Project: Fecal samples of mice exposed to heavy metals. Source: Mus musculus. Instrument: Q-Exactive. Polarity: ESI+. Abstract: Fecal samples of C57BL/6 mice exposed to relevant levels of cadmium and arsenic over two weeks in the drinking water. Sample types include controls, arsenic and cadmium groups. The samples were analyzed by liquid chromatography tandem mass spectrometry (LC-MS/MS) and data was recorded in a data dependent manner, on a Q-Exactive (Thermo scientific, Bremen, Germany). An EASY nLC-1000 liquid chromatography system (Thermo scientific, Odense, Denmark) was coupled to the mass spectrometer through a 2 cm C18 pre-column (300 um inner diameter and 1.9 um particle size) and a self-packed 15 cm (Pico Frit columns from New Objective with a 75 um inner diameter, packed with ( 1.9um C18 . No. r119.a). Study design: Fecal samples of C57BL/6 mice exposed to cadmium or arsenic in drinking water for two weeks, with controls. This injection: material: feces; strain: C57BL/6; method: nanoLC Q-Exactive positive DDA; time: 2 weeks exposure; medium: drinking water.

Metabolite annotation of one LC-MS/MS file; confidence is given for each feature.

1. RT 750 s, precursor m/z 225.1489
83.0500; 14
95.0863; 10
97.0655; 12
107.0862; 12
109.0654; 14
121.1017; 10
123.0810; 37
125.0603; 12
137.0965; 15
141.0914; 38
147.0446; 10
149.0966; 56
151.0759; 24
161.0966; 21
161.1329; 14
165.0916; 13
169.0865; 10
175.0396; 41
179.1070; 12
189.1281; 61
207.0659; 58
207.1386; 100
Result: Ion C13H21O3+, likely [M+H]+ of C13H20O3; structure open. Confidence 0.90.
Annotated peaks: 83.0500 C5H7O+ | 95.0863 C7H11+ | 97.0655 C6H9O+ | 107.0862 C8H11+ | 109.0654 C7H9O+ | 121.1017 C9H13+ | 123.0810 C8H11O+ | 125.0603 C7H9O2+ | 137.0965 C9H13O+ (loss of C4H8O2) | 141.0914 C8H13O2+ (loss of C5H8O) | 149.0966 C10H13O+ (loss of C3H8O2) | 151.0759 C9H11O2+ (loss of C4H10O) | 161.0966 C11H13O+ (loss of C2H8O2) | 161.1329 C12H17+ (loss of CH2O2 + H2O) | 165.0916 C10H13O2+ (loss of C3H8O) | 169.0865 C9H13O3+ (loss of C4H8) | 179.1070 C11H15O2+ (loss of C2H6O) | 189.1281 C13H17O+ (loss of 2 H2O) | 207.1386 C13H19O2+ (loss of H2O)

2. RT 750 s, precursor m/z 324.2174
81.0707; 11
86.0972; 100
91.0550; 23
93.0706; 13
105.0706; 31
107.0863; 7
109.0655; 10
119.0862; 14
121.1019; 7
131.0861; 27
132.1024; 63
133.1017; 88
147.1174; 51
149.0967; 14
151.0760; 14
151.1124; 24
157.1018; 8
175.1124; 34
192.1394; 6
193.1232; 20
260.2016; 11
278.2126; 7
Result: Formula C18H29NO4, ion [M+H]+. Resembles JA-L-Ile (CCC=CCC1C(=O)CCC1CC(=O)NC(C(=O)O)C(C)CC) but not peak for peak; possibly an isomer. Compound class: Organic acids and derivatives > Carboxylic acids and derivatives.
Annotated peaks: 81.0707 C6H9+ | 86.0972 C5H12N+ | 91.0550 C7H7+ | 93.0706 C7H9+ | 105.0706 C8H9+ | 107.0863 C8H11+ | 109.0655 C7H9O+ | 119.0862 C9H11+ | 121.1019 C9H13+ | 131.0861 C10H11+ | 132.1024 C6H14NO2+ | 133.1017 C10H13+ | 147.1174 C11H15+ | 149.0967 C10H13O+ | 151.1124 C10H15O+ | 175.1124 C12H15O+ | 193.1232 C12H17O2+ | 260.2016 C17H26NO+ (loss of CH2O2 + H2O) | 278.2126 C17H28NO2+ (loss of CH2O2)

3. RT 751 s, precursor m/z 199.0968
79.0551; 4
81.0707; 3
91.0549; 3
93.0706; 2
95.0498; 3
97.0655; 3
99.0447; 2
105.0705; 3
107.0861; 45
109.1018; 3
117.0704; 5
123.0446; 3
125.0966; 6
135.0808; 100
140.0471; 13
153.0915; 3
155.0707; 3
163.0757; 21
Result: Level 3: related to the [M+H]+ ion of 4-Hydroxyphenyllactic acid, CC(O)(C(=O)O)c1ccc(O)cc1, with +CH4 (+16.0313 Da). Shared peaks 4, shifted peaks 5. So [M+H]+ of C10H14O4. The link is tentative.
Annotated peaks: 81.0707 C6H9+ | 91.0549 C7H7+ | 95.0498 C6H7O+ | 107.0861 C8H11+ (loss of C2H4O4) | 123.0446 C7H7O2+ (loss of C3H8O2) | 135.0808 C9H11O+ (loss of CH2O2 + H2O) | 153.0915 C9H13O2+ (loss of CH2O2) | 163.0757 C10H11O2+ (loss of 2 H2O)
